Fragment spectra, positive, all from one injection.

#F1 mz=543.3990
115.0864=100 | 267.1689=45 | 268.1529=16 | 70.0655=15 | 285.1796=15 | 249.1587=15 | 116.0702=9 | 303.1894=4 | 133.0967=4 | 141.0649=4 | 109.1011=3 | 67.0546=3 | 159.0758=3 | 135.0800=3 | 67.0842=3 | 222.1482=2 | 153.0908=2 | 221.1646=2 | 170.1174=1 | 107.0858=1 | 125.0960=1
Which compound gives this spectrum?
C29H55N2O7+; most likely C29H54N2O7 as [M+H]+. No structure assigned. Likely class: Carboxylic acids and derivatives. Confidence 0.97. RT = 26.9 min.
Peaks:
70.0655 = C4H8N+
115.0864 = C5H11N2O+
116.0702 = C5H10NO2+
249.1587 = C14H21N2O2+
267.1689 = C14H23N2O3+
268.1529 = C14H22NO4+
285.1796 = C14H25N2O4+

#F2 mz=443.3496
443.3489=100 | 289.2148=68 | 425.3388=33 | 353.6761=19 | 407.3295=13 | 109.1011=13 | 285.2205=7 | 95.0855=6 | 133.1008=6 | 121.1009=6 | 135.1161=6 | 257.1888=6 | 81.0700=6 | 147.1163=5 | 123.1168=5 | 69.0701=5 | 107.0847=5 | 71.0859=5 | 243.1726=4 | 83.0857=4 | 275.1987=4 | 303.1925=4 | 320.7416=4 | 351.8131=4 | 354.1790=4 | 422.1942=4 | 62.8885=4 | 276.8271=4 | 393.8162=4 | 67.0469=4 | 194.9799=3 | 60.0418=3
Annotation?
Ion formula C29H47O3+; adduct and structure open. Confidence 1.00. RT = 26.8 min.
Peaks:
69.0701 = C5H9+
71.0859 = C5H11+
81.0700 = C6H9+
83.0857 = C6H11+
95.0855 = C7H11+
107.0847 = C8H11+
109.1011 = C8H13+
121.1009 = C9H13+
123.1168 = C9H15+
133.1008 = C10H13+
135.1161 = C10H15+
147.1163 = C11H15+
243.1726 = C17H23O+
257.1888 = C18H25O+ (C11H22O2 lost)
275.1987 = C18H27O2+ (C11H20O lost)
285.2205 = C20H29O+ (C9H18O2 lost)
289.2148 = C19H29O2+ (C10H18O lost)
407.3295 = C29H43O+ (2 H2O lost)
425.3388 = C29H45O2+ (H2O lost)
443.3489 = C29H47O3+ precursor

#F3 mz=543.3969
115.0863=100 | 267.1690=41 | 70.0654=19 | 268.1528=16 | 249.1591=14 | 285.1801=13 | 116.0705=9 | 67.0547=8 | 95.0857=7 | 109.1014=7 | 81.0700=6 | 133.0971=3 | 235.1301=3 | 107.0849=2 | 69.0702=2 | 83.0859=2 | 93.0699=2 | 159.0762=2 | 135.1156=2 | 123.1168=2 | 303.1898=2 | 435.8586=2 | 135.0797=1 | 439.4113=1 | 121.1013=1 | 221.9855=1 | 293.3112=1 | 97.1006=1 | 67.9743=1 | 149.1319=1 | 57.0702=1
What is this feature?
Ion formula C29H55N2O7+; adduct and structure open. Likely class: Carboxylic acids and derivatives. Confidence 0.97. RT = 25.7 min.
Peaks:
67.0547 = C5H7+
70.0654 = C4H8N+
81.0700 = C6H9+
95.0857 = C7H11+
109.1014 = C8H13+
115.0863 = C5H11N2O+
116.0705 = C5H10NO2+
249.1591 = C14H21N2O2+
267.1690 = C14H23N2O3+
268.1528 = C14H22NO4+
285.1801 = C14H25N2O4+

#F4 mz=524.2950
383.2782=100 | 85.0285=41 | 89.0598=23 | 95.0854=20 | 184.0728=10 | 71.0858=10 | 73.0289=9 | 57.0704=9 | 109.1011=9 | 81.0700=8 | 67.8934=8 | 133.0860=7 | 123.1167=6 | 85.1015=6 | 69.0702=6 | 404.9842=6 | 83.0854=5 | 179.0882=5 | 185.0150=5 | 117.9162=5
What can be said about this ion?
Ion formula C24H47NO9P+; adduct and structure open. Likely class: Glycerophospholipids. Confidence 0.98. RT = 26.8 min.
Peaks:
57.0704 = C4H9+
69.0702 = C5H9+
71.0858 = C5H11+
73.0289 = C3H5O2+
81.0700 = C6H9+
83.0854 = C6H11+
85.0285 = C4H5O2+
85.1015 = C6H13+
89.0598 = C4H9O2+
95.0854 = C7H11+
109.1011 = C8H13+
123.1167 = C9H15+
133.0860 = C6H13O3+
184.0728 = C5H15NO4P+
383.2782 = C22H39O5+ (C2H8NO4P lost)

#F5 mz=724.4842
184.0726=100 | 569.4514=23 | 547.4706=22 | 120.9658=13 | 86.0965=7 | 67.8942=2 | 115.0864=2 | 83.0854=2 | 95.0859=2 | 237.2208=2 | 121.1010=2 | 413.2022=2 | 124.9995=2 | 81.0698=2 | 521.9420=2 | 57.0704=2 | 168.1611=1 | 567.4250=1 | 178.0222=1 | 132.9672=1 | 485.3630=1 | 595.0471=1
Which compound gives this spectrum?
Ion formula C38H72NNaO8P+; adduct and structure open. Likely class: Glycerophospholipids. Another ion of the same compound would help confirm this. Confidence 0.96. RT = 26.5 min.
Peaks:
86.0965 = C5H12N+

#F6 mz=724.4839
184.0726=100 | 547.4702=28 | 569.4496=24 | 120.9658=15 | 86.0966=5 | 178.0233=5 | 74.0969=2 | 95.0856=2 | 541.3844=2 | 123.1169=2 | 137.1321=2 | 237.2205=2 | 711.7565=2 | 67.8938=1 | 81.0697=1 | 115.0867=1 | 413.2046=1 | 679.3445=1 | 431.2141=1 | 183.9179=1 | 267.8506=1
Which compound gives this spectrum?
Ion formula C38H72NNaO8P+; adduct and structure open. Likely class: Glycerophospholipids. Another ion of the same compound would help confirm this. Confidence 0.95. RT = 26.9 min.
Peaks:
86.0966 = C5H12N+
178.0233 = C3H10NNaO4P+

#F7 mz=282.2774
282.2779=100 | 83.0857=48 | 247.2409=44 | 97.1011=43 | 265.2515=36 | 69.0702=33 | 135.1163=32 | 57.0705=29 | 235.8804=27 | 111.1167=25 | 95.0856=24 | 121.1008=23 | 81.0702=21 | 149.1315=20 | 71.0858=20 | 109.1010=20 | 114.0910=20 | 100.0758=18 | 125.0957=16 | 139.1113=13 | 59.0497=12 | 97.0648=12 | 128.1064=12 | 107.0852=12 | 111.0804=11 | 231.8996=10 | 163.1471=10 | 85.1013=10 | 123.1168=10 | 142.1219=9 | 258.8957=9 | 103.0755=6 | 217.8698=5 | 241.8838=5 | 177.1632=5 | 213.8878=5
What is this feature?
Lipid FA 18:1 amide (C18H35NO, [M+H]+), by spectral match. Belongs to fatty acid amide. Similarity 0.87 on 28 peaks. RT = 26.1 min.
Peaks:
57.0705 = C4H9+
69.0702 = C5H9+
71.0858 = C5H11+
81.0702 = C6H9+
83.0857 = C6H11+ (C12H25NO lost)
85.1013 = C6H13+ (C12H23NO lost)
95.0856 = C7H11+ (C11H25NO lost)
97.0648 = C6H9O+ (C12H27N lost)
97.1011 = C7H13+ (C11H23NO lost)
100.0758 = C5H10NO+ (C13H26 lost)
107.0852 = C8H11+ (C10H25NO lost)
109.1010 = C8H13+ (C10H23NO lost)
111.0804 = C7H11O+ (C11H25N lost)
111.1167 = C8H15+ (C10H21NO lost)
114.0910 = C6H12NO+ (C12H24 lost)
121.1008 = C9H13+ (C9H23NO lost)
123.1168 = C9H15+ (C9H21NO lost)
125.0957 = C8H13O+ (C10H23N lost)
128.1064 = C7H14NO+ (C11H22 lost)
135.1163 = C10H15+ (C8H21NO lost)
139.1113 = C9H15O+ (C9H21N lost)
142.1219 = C8H16NO+ (C10H20 lost)
149.1315 = C11H17+ (C7H19NO lost)
247.2409 = C18H31+ (H2O + NH3 lost)
265.2515 = C18H33O+ (NH3 lost)
282.2779 = C18H36NO+ precursor

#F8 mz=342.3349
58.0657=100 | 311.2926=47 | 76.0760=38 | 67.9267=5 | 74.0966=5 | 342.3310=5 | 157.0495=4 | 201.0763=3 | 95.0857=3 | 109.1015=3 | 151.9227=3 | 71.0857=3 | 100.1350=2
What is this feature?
C21H44NO2+; most likely C21H43NO2 as [M+H]+. No structure assigned. Likely class: Fatty Acyls. Confidence 0.98. RT = 26.5 min.
Possible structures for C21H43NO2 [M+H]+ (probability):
N-(2-hydroxyethyl)-N-methyloctadecanamide, CCCCCCCCCCCCCCCCCC(=O)N(C)CCO 0.07
2-(methylamino)ethyl octadecanoate, CCCCCCCCCCCCCCCCCC(=O)OCCNC 0.03
none of these 0.90
Peaks:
58.0657 = C3H8N+
74.0966 = C4H12N+
76.0760 = C3H10NO+
311.2926 = C20H39O2+ (CH5N lost)

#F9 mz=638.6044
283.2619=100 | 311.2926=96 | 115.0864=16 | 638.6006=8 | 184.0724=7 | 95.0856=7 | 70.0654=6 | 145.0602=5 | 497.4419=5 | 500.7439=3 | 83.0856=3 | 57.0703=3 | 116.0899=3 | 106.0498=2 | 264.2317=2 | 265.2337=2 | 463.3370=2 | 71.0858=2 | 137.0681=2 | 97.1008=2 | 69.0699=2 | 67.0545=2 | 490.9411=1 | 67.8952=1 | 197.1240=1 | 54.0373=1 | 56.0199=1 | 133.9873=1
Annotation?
Ion formula C40H80NO4+; adduct and structure open. Confidence 0.95. RT = 26.0 min.
Peaks:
95.0856 = C7H11+
283.2619 = C18H35O2+
311.2926 = C20H39O2+
638.6006 = C40H80NO4+ precursor

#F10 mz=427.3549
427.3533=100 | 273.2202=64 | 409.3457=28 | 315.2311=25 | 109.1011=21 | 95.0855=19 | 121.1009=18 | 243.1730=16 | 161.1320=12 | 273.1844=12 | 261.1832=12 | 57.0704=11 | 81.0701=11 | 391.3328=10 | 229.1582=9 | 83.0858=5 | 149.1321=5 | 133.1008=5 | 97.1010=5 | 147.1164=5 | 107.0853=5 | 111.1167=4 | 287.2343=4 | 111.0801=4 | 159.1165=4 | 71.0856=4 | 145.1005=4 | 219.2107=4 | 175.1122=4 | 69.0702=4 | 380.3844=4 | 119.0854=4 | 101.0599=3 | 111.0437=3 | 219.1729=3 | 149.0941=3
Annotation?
Ion formula C29H47O2+; adduct and structure open. Confidence 0.99. RT = 26.1 min.
Peaks:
57.0704 = C4H9+
69.0702 = C5H9+
71.0856 = C5H11+
81.0701 = C6H9+
83.0858 = C6H11+
95.0855 = C7H11+
97.1010 = C7H13+
101.0599 = C5H9O2+
107.0853 = C8H11+
109.1011 = C8H13+
111.0437 = C6H7O2+
111.0801 = C7H11O+
111.1167 = C8H15+
119.0854 = C9H11+
121.1009 = C9H13+
133.1008 = C10H13+
145.1005 = C11H13+
147.1164 = C11H15+
149.1321 = C11H17+
159.1165 = C12H15+
161.1320 = C12H17+
175.1122 = C12H15O+
219.1729 = C15H23O+
219.2107 = C16H27+
229.1582 = C16H21O+ (C13H26O lost)
243.1730 = C17H23O+ (C12H24O lost)
261.1832 = C17H25O2+ (C12H22 lost)
273.1844 = C18H25O2+ (C11H22 lost)
273.2202 = C19H29O+ (C10H18O lost)
315.2311 = C21H31O2+ (C8H16 lost)
409.3457 = C29H45O+ (H2O lost)
427.3533 = C29H47O2+ precursor

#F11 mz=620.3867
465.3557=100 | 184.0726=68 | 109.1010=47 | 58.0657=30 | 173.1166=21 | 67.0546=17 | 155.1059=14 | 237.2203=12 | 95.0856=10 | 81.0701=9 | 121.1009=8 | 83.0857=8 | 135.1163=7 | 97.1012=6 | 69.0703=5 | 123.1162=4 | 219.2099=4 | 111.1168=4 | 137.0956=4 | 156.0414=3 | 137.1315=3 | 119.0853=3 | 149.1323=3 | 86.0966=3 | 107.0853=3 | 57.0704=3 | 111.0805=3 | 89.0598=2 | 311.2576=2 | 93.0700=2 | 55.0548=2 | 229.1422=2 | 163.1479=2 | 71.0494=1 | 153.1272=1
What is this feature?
C31H59NO9P+; most likely C31H58NO9P as [M+H]+. No structure assigned. Likely class: Glycerophospholipids. Confidence 0.96. RT = 26.1 min.
Possible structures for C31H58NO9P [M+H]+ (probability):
CCCCCCC=CCCCCCCCC(=O)OCC(COP(=O)(O)OCCNC)OC(=O)CCCCCCCC=O (in silico) 0.18
none of these 0.82
Peaks:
58.0657 = C3H8N+
67.0546 = C5H7+
69.0703 = C5H9+
81.0701 = C6H9+
83.0857 = C6H11+
95.0856 = C7H11+
97.1012 = C7H13+
109.1010 = C8H13+
111.1168 = C8H15+
121.1009 = C9H13+
123.1162 = C9H15+
135.1163 = C10H15+
155.1059 = C9H15O2+
173.1166 = C9H17O3+
184.0726 = C5H15NO4P+
219.2099 = C16H27+
237.2203 = C16H29O+
465.3557 = C28H49O5+ (C3H10NO4P lost)

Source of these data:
Organism: Olleya marilimosa
Instrument: Q Exactive Plus
Preparation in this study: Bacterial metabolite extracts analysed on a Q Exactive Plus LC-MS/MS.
Sample: material: bacterial metabolite extract; setting: Wadden Sea isolate
Dataset: microbeMASST submission MPI Bremen
Repository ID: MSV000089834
